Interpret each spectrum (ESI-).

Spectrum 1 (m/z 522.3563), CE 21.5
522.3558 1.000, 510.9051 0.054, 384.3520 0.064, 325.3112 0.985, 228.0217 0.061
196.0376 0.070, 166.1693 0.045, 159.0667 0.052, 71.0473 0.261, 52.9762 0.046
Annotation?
lysophosphatidylethanolamine; LPE 21:0; C26H54NO7P; [M-H]-. Retention 466 s.
Annotated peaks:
- m/z 159.0667 C7H11O4-
- m/z 196.0376 C5H11NO5P-
- m/z 325.3112 C21H41O2- loss of C5H12NO5P
- m/z 522.3558 C26H53NO7P- precursor

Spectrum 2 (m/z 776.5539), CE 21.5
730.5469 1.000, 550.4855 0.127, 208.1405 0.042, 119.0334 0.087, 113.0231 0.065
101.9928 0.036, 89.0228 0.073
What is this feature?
Ion formula C41H78NO12-; adduct and structure open. Retention 495 s.
Annotated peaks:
- m/z 730.5469 C40H76NO10- loss of CH2O2

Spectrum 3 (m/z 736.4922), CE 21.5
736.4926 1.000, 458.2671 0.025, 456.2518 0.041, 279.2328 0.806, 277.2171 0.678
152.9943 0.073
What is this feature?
Ion C41H71NO8P-, likely [M-H]- of C41H72NO8P; structure open. Likely class: Glycerophospholipids. Retention 528 s.
Annotated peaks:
- m/z 277.2171 C18H29O2-
- m/z 279.2328 C18H31O2-
- m/z 456.2518 C23H39NO6P-
- m/z 736.4926 C41H71NO8P- precursor

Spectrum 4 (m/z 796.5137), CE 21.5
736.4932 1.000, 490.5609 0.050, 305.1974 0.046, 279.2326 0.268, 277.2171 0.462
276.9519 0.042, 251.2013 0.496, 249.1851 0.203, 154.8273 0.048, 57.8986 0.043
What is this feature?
Level 3: PC 34:5 | C42H74NO8P | [M+HCOO]-. Retention 545 s.
Annotated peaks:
- m/z 249.1851 C16H25O2-
- m/z 251.2013 C16H27O2-
- m/z 277.2171 C18H29O2-
- m/z 279.2326 C18H31O2-
- m/z 305.1974 C15H29O6-
- m/z 736.4932 C41H71NO8P- loss of C2H4O2

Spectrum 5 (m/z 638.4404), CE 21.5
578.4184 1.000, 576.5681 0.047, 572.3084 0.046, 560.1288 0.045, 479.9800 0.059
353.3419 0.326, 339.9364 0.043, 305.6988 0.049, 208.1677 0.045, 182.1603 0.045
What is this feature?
Level 3: LPC 23:0 | C31H64NO7P | [M+HCOO]-. Retention 558 s.
Annotated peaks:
- m/z 353.3419 C23H45O2-
- m/z 578.4184 C30H61NO7P- loss of C2H4O2

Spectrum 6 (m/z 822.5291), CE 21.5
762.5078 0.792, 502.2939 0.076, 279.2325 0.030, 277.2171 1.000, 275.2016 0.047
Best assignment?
phosphatidylcholine; PC 18:3_18:3; C44H76NO8P; [M+HCOO]-. Retention 566 s.
Annotated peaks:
- m/z 275.2016 C18H27O2-
- m/z 277.2171 C18H29O2-
- m/z 502.2939 C25H45NO7P-
- m/z 762.5078 C43H73NO8P- loss of C2H4O2

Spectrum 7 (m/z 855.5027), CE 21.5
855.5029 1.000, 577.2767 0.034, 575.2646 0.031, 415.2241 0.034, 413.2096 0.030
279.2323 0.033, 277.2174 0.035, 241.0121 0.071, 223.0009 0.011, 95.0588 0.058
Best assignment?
Fragments are those of a phosphatidylinositol. Mass fits PI 18:2_18:3, C45H77O13P, as [M-H]-. Chain lengths come from the fragments; sn-positions and double-bond positions are open. Retention 570 s.
Annotated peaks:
- m/z 223.0009 C6H8O7P-
- m/z 241.0121 C6H10O8P-
- m/z 277.2174 C18H29O2-
- m/z 279.2323 C18H31O2-
- m/z 413.2096 C21H34O6P-
- m/z 415.2241 C21H36O6P-
- m/z 577.2767 C27H46O11P-
- m/z 855.5029 C45H76O13P- precursor

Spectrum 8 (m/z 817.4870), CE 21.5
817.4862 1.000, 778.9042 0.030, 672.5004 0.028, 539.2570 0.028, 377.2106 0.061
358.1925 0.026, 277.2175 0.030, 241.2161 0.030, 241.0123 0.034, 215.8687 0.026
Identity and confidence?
Fragments are those of a phosphatidylinositol. Mass fits PI 15:0_18:3, C42H75O13P, as [M-H]-. Chain lengths come from the fragments; sn-positions and double-bond positions are open. Retention 571 s.
Annotated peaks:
- m/z 241.0123 C6H10O8P-
- m/z 241.2161 C15H29O2-
- m/z 277.2175 C18H29O2-
- m/z 358.1925 C25H26O2-•
- m/z 817.4862 C42H74O13P- precursor

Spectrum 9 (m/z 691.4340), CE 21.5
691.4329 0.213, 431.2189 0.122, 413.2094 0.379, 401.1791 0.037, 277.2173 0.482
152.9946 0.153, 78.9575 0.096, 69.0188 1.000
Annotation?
PA 18:3_18:3, C39H65O8P, [M-H]-; phosphatidic acid by its class-specific fragments. Retention 576 s.
Annotated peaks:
- m/z 277.2173 C18H29O2-
- m/z 413.2094 C21H34O6P-
- m/z 431.2189 C21H36O7P-
- m/z 691.4329 C39H64O8P- precursor

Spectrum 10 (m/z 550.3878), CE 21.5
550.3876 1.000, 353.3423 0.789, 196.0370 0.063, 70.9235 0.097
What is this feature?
Level 3: LPE 23:0 | C28H58NO7P | [M-H]-. Retention 577 s.
Annotated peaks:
- m/z 196.0370 C5H11NO5P-
- m/z 353.3423 C23H45O2- loss of C5H12NO5P
- m/z 550.3876 C28H57NO7P- precursor

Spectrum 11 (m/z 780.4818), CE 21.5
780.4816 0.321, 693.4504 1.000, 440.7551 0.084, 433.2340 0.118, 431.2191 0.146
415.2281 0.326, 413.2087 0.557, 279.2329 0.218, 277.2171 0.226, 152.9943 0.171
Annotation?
Head-group and chain ions give phosphatidylserine: PS 18:2_18:3, C42H72NO10P, [M-H]-. Retention 583 s.
Annotated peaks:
- m/z 277.2171 C18H29O2-
- m/z 279.2329 C18H31O2-
- m/z 413.2087 C21H34O6P-
- m/z 415.2281 C28H31O3-
- m/z 431.2191 C21H36O7P-
- m/z 693.4504 C39H66O8P- loss of C3H5NO2
- m/z 780.4816 C42H71NO10P- precursor

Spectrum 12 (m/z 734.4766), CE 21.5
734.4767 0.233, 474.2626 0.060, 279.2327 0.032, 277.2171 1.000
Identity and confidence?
Lipid: PE 18:3_18:3 (C41H70NO8P, [M-H]-). Retention 587 s.
Annotated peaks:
- m/z 277.2171 C18H29O2-
- m/z 474.2626 C23H41NO7P-
- m/z 734.4767 C41H69NO8P- precursor

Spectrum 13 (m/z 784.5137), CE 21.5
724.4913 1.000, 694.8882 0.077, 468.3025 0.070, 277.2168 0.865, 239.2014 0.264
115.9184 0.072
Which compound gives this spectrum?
Fragments are those of a phosphatidylcholine. Mass fits PC 15:1_18:3, C41H74NO8P, as [M+HCOO]-. Chain lengths come from the fragments; sn-positions and double-bond positions are open. Retention 597 s.
Annotated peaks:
- m/z 239.2014 C15H27O2-
- m/z 277.2168 C18H29O2-
- m/z 724.4913 C40H71NO8P- loss of C2H4O2

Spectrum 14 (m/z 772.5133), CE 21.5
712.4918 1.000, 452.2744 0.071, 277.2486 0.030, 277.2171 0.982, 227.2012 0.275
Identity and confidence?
Fragments are those of a phosphatidylcholine. Mass fits PC 14:0_18:3, C40H74NO8P, as [M+HCOO]-. Retention 597 s.
Annotated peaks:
- m/z 227.2012 C14H27O2-
- m/z 277.2171 C18H29O2-
- m/z 712.4918 C39H71NO8P- loss of C2H4O2

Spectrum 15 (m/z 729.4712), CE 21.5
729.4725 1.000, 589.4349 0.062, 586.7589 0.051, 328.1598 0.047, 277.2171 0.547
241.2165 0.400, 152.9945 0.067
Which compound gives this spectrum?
phosphatidylglycerol (or its isomer BMP); PG 15:0_18:3; C39H71O10P; [M-H]-. Retention 598 s.
Annotated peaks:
- m/z 241.2165 C15H29O2-
- m/z 277.2171 C18H29O2-
- m/z 729.4725 C39H70O10P- precursor

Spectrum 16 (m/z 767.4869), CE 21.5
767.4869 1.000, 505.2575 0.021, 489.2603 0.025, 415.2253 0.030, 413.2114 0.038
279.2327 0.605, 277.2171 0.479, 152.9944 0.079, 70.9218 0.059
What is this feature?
phosphatidylglycerol (or its isomer BMP); PG 18:2_18:3; C42H73O10P; [M-H]-. Double-bond positions are not determined. Retention 599 s.
Annotated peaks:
- m/z 277.2171 C18H29O2-
- m/z 279.2327 C18H31O2-
- m/z 413.2114 C28H29O3-
- m/z 415.2253 C21H36O6P-
- m/z 489.2603 C24H42O8P-
- m/z 767.4869 C42H72O10P- precursor

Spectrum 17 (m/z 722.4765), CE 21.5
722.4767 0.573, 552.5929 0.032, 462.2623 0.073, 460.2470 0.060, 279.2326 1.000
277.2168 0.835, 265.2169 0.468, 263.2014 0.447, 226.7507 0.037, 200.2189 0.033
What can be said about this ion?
Ion C40H69NO8P-, likely [M-H]- of C40H70NO8P; structure open. Likely class: Glycerophospholipids. Retention 611 s.
Annotated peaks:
- m/z 263.2014 C17H27O2-
- m/z 265.2169 C17H29O2-
- m/z 277.2168 C18H29O2-
- m/z 279.2326 C18H31O2-
- m/z 460.2470 C22H39NO7P-
- m/z 462.2623 C22H41NO7P-
- m/z 722.4767 C40H69NO8P- precursor

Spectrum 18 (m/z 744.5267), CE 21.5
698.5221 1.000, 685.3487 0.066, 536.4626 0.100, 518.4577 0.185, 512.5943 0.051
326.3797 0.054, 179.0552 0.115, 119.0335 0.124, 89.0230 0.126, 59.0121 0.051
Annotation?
Ion formula C40H74NO11-; adduct and structure open. Likely class: Sphingolipids. Retention 616 s.
Annotated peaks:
- m/z 179.0552 C6H11O6-
- m/z 326.3797 C22H48N-
- m/z 518.4577 C33H60NO3-
- m/z 698.5221 C39H72NO9- loss of CH2O2

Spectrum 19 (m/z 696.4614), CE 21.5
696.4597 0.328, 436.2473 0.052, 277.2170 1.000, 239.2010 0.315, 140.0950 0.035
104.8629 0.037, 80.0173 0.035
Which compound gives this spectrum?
Ion formula probably C38H67NO8P-. Retention 618 s.
Annotated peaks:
- m/z 239.2010 C15H27O2-
- m/z 277.2170 C18H29O2-
- m/z 436.2473 C20H39NO7P-
- m/z 696.4597 C38H67NO8P- precursor

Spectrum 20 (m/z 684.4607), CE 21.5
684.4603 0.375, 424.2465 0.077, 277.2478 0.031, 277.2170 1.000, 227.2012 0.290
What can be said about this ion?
phosphatidylethanolamine; PE 14:0_18:3; C37H68NO8P; [M-H]-. Double-bond positions are not determined. Retention 618 s.
Annotated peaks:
- m/z 227.2012 C14H27O2-
- m/z 277.2170 C18H29O2-
- m/z 424.2465 C19H39NO7P-
- m/z 684.4603 C37H67NO8P- precursor

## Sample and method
Sample origin: Solanum lycopersicum
Mass spectrometer: Thermo Q Exactive Plus Orbitrap
Material: roots
Strain: Moneymaker
Treatment: control (no waterlogging)
Method: C30 reversed phase, negative mode
Extract: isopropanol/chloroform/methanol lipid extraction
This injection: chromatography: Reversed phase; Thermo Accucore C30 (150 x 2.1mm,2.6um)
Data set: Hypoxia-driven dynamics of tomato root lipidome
